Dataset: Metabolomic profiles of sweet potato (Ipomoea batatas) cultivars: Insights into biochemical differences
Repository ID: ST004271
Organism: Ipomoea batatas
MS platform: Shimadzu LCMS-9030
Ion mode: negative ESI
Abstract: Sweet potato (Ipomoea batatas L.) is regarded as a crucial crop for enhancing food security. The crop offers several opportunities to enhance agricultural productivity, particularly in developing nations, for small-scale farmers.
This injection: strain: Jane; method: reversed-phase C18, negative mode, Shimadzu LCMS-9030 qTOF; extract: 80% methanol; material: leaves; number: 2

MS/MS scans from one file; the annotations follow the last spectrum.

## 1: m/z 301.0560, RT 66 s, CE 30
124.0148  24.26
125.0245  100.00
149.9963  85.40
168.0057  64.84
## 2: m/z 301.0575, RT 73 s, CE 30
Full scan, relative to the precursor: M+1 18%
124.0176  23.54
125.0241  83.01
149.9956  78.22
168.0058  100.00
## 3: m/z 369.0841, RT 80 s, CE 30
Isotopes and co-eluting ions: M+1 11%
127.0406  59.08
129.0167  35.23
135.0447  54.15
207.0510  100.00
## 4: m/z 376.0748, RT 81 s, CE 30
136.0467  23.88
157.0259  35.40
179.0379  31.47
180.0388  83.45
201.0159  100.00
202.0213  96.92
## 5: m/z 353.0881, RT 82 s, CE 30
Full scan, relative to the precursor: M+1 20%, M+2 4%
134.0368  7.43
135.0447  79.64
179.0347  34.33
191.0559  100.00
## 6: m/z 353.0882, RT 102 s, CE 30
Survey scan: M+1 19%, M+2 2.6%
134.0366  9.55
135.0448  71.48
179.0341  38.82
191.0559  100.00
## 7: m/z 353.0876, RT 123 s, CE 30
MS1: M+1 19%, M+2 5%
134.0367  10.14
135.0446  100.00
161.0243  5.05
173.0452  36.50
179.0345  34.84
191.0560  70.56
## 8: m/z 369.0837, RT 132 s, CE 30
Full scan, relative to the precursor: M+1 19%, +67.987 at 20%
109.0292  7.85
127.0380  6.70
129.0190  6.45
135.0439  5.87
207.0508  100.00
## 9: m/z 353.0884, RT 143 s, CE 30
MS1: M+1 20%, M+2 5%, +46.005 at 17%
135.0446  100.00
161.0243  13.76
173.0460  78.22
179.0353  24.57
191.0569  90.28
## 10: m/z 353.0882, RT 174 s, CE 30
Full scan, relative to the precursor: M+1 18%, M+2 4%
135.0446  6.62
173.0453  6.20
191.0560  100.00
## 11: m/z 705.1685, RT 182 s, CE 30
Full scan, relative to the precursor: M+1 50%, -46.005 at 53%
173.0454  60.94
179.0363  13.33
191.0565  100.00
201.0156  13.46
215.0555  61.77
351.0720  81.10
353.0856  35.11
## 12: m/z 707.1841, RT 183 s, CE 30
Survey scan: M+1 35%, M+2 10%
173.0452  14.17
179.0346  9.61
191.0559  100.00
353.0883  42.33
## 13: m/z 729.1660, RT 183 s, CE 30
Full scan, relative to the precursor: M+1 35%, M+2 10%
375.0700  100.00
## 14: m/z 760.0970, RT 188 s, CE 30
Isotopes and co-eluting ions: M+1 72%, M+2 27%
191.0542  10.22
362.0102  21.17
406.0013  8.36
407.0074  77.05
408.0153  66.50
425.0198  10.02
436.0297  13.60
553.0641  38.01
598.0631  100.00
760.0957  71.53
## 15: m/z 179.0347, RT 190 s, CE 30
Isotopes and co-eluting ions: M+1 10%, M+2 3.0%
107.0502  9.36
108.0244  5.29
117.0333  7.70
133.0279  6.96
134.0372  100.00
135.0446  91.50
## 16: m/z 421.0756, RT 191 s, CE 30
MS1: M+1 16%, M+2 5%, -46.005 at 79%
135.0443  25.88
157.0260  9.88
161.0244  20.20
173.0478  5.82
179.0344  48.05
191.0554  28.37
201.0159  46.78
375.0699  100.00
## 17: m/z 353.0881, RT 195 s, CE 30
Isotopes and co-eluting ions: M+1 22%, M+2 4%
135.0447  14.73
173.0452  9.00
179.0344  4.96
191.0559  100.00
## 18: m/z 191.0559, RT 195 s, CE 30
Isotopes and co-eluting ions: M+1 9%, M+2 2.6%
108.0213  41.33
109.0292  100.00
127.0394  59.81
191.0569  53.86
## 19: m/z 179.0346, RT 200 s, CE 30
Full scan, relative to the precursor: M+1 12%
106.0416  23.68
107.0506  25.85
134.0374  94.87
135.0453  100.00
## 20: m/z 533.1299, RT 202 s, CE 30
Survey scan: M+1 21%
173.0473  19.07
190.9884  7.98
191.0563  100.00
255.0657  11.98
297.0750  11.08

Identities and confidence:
1 (301.0560): C12H13O9-; most likely C12H14O9 as [M-H]-. No structure assigned.
Peak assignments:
125.0245 C6H5O3-
168.0057 C7H4O5-•
2 (301.0575): C12H13O9-; most likely C12H14O9 as [M-H]-. No structure assigned.
Peak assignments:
125.0241 C6H5O3-
168.0058 C7H4O5-•
3 (369.0841): C16H17O10-; most likely C16H18O10 as [M-H]-. No structure assigned.
Candidates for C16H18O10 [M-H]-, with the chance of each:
O=C(C=Cc1ccc(O)c(O)c1)OC1CC(O)(C(=O)O)C(O)C(O)C1O, p=0.19
O=C(C=Cc1ccc(O)c(O)c1)OC1C(O)C(O)CC(O)(C(=O)O)C1O (in silico), p=0.04
something else, p=0.77
Peak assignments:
127.0406 C6H7O3-
135.0447 C8H7O2-
207.0510 C7H11O7-
4 (376.0748): No confident match or formula.
5 (353.0881): [M-H]- of Chlorogenic Acid (C16H18O9); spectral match. O=C(C=Cc1ccc(O)c(O)c1)OC1CC(O)(C(=O)O)CC(O)C1O A positional isomer or stereoisomer could give the same spectrum.
Peak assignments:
135.0447 C8H7O2-
179.0347 C9H7O4- caffeate
191.0559 C7H11O6- quinate
6 (353.0882): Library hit: Chlorogenic Acid; C16H18O9; [M-H]-; O=C(C=Cc1ccc(O)c(O)c1)OC1CC(O)(C(=O)O)CC(O)C1O. Stereochemistry is not determined. Class: Organic oxygen compounds / Organooxygen compounds.
Peak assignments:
135.0448 C8H7O2-
179.0341 C9H7O4- caffeate
191.0559 C7H11O6- quinate
7 (353.0876): Ion formula C16H17O9-; adduct and structure open. Likely class: Cinnamic acids and derivatives.
Peak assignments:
134.0367 C8H6O2-•
135.0446 C8H7O2-
161.0243 C9H5O3-
173.0452 C7H9O5-
179.0345 C9H7O4-
191.0560 C7H11O6-
8 (369.0837): C16H17O10-; most likely C16H18O10 as [M-H]-. No structure assigned.
Candidates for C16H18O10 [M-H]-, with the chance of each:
O=C(C=Cc1ccc(O)c(O)c1)OC1CC(O)(C(=O)O)C(O)C(O)C1O, p=0.13
O=C(C=Cc1ccc(O)c(O)c1)OC1C(O)C(O)CC(O)(C(=O)O)C1O (in silico), p=0.06
something else, p=0.81
Peak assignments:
109.0292 C6H5O2-
129.0190 C5H5O4-
207.0508 C7H11O7-
9 (353.0884): Ion formula C16H17O9-; adduct and structure open. Likely class: Organooxygen compounds.
Peak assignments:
135.0446 C8H7O2-
161.0243 C9H5O3-
173.0460 C7H9O5-
179.0353 C9H7O4-
10 (353.0882): C16H18O9, seen as [M-H]-. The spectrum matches Chlorogenic Acid, O=C(C=Cc1ccc(O)c(O)c1)OC1CC(O)(C(=O)O)CC(O)C1O (MSI level 2). Alternative with the same formula: 1-Caffeoylquinic acid (O=C(C=Cc1ccc(O)c(O)c1)OC1(C(=O)O)CC(O)C(O)C(O)C1). Class: Organooxygen compounds.
Peak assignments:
135.0446 C8H7O2-
173.0453 C7H9O5-
191.0560 C7H11O6-
11 (705.1685): Ion formula C32H33O18-; adduct and structure open.
Peak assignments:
173.0454 C7H9O5-
191.0565 C7H11O6-
215.0555 C9H11O6-
351.0720 C16H15O9-
353.0856 C16H17O9-
12 (707.1841): Ion formula C32H35O18-; adduct and structure open. Likely class: Organooxygen compounds.
Peak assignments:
173.0452 C7H9O5-
179.0346 C9H7O4-
191.0559 C7H11O6-
353.0883 C16H17O9-
13 (729.1660): Ion formula C32H34NaO18-; adduct and structure open. Another ion of the same compound would help confirm this.
14 (760.0970): Not annotated.
15 (179.0347): Neutral formula C9H8O4 ([M-H]-); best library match Caffeic acid, SMILES O=C(O)C=Cc1ccc(O)c(O)c1. Possibly an in-source product of 16.
Peak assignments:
107.0502 C7H7O- (loss of C2O3)
134.0372 C8H6O2-•
135.0446 C8H7O2- (loss of CO2)
16 (421.0756): Ion formula C17H18NaO11-; adduct and structure open. Likely class: Cinnamic acids and derivatives. Another ion of the same compound would help confirm this.
Peak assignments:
135.0443 C8H7O2-
157.0260 C8H6NaO2-
161.0244 C9H5O3-
179.0344 C9H7O4-
191.0554 C7H11O6-
201.0159 C9H6NaO4-
375.0699 C16H16NaO9- (loss of CH2O2)
17 (353.0881): Level 2: Chlorogenic Acid | C16H18O9 | [M-H]- | O=C(C=Cc1ccc(O)c(O)c1)OC1CC(O)(C(=O)O)CC(O)C1O.
Peak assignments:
135.0447 C8H7O2-
173.0452 C7H9O5-
191.0559 C7H11O6- quinate
18 (191.0559): Ion formula C7H11O6-; adduct and structure open. Possibly formed in the source.
Peak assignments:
108.0213 C6H4O2-•
109.0292 C6H5O2- (loss of CH6O4)
127.0394 C6H7O3- (loss of CH2O2 + H2O)
191.0569 C7H11O6- precursor
19 (179.0346): Ion formula C9H7O4-; adduct and structure open. Possibly formed in the source.
Peak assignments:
106.0416 C7H6O-•
107.0506 C7H7O- (loss of C2O3)
134.0374 C8H6O2-•
135.0453 C8H7O2- (loss of CO2)
20 (533.1299): Ion formula C25H25O13-; adduct and structure open.
Peak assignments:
191.0563 C7H11O6-
255.0657 C15H11O4-
297.0750 C17H13O5-
